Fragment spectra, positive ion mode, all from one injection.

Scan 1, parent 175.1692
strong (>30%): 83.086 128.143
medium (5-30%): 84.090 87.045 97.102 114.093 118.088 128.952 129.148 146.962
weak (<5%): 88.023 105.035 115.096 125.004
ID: Likely formula C10H22O2 ([M+H]+, ion C10H23O2+). (p = 0.94). RT = 3.6 min.
Possible structures for C10H22O2 [M+H]+ (probability): 0.38 3,7-dimethyloctane-1,7-diol, CC(CCO)CCCC(C)(C)O; 0.06 3-methylnonane-1,7-diol, CCC(O)CCCC(C)CCO; 0.03 8-methylnonane-1,8-diol, CC(C)(O)CCCCCCCO; 0.53 other
Fragment ions: m/z 97.102 C7H13+ (C3H10O2 lost); m/z 83.086 C6H11+ (C4H12O2 lost)

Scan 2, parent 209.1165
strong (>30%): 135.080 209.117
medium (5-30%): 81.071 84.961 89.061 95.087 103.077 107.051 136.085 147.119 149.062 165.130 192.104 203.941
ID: Ion formula C12H17O3+; adduct and structure open. (p = 0.99). RT = 3.7 min.
Fragment ions: m/z 209.117 C12H17O3+ precursor; m/z 149.062 C9H9O2+ (C3H8O lost); m/z 147.119 C11H15+ (CH2O3 lost); m/z 135.080 C9H11O+ (C3H6O2 lost); m/z 107.051 C7H7O+; m/z 103.077 C5H11O2+; m/z 95.087 C7H11+; m/z 81.071 C6H9+

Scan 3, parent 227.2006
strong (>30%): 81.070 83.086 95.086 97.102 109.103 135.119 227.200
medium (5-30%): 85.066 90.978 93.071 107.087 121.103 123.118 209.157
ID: Ion formula C14H27O2+; adduct and structure open. (p = 1.00). RT = 3.9 min.
Fragment ions: m/z 227.200 C14H27O2+ precursor; m/z 123.118 C9H15+; m/z 121.103 C9H13+; m/z 109.103 C8H13+; m/z 107.087 C8H11+; m/z 97.102 C7H13+; m/z 95.086 C7H11+; m/z 93.071 C7H9+; m/z 85.066 C5H9O+; m/z 83.086 C6H11+; m/z 81.070 C6H9+

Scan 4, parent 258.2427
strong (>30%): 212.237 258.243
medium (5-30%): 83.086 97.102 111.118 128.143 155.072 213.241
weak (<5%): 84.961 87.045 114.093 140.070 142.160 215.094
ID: Likely formula C15H31NO2 ([M+H]+, ion C15H32NO2+). (p = 0.95). RT = 4.3 min.
Possible structures for C15H31NO2 [M+H]+ (probability): 0.27 2-aminopentadecanoic acid, CCCCCCCCCCCCCC(N)C(=O)O; 0.73 other
Fragment ions: m/z 258.243 C15H32NO2+ precursor; m/z 212.237 C14H30N+ (CH2O2 lost); m/z 128.143 C8H18N+; m/z 111.118 C8H15+; m/z 97.102 C7H13+; m/z 87.045 C4H7O2+; m/z 83.086 C6H11+

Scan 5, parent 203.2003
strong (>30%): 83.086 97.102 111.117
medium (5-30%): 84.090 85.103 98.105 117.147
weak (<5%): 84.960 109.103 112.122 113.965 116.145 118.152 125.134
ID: Likely formula C12H26O2 ([M+H]+, ion C12H27O2+). (p = 0.98). RT = 4.5 min.
Possible structures for C12H26O2 [M+H]+ (probability): 0.09 1,12-Dodecanediol, OCCCCCCCCCCCCO; 0.03 10-methylundecane-1,2-diol, CC(C)CCCCCCCC(O)CO; 0.88 other
Fragment ions: m/z 111.117 C8H15+ (C4H12O2 lost); m/z 97.102 C7H13+; m/z 85.103 C6H13+; m/z 83.086 C6H11+

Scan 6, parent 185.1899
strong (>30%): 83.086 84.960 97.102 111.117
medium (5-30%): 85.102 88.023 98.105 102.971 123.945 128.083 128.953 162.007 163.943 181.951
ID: Likely formula C12H24O ([M+H]+, ion C12H25O+). (p = 0.94). RT = 4.6 min.
Fragment ions: m/z 111.117 C8H15+ (C4H10O lost); m/z 97.102 C7H13+ (C5H12O lost); m/z 85.102 C6H13+; m/z 83.086 C6H11+

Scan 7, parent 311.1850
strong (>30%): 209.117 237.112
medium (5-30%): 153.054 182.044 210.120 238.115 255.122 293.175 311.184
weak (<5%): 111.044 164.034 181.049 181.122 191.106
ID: Likely formula C17H26O5 ([M+H]+, ion C17H27O5+). (p = 0.86). RT = 4.9 min.
Fragment ions: m/z 311.184 C17H27O5+ precursor; m/z 293.175 C17H25O4+ (H2O lost); m/z 255.122 C13H19O5+ (C4H8 lost); m/z 237.112 C13H17O4+ (C4H10O lost); m/z 209.117 C12H17O3+; m/z 181.049 C9H9O4+; m/z 153.054 C8H9O3+; m/z 111.044 C6H7O2+

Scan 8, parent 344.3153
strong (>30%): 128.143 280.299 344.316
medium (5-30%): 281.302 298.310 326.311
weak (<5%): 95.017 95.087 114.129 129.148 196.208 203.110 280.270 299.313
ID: Likely formula C20H41NO3 ([M+H]+, ion C20H42NO3+). Class: Carboxylic acids and derivatives. (p = 0.99). RT = 5.2 min.
Fragment ions: m/z 344.316 C20H42NO3+ precursor; m/z 298.310 C19H40NO+ (CH2O2 lost); m/z 280.299 C19H38N+ (CH2O2 + H2O lost); m/z 196.208 C13H26N+; m/z 128.143 C8H18N+; m/z 114.129 C7H16N+; m/z 95.087 C7H11+

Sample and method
Organism or sample type: Homo sapiens
Instrument: Q Exactive
Preparation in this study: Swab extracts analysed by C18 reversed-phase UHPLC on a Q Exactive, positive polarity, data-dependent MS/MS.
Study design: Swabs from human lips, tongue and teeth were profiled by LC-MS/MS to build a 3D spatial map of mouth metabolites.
Material: mouth swab
Method: C18 RP-UHPLC, Q Exactive, positive mode
Project: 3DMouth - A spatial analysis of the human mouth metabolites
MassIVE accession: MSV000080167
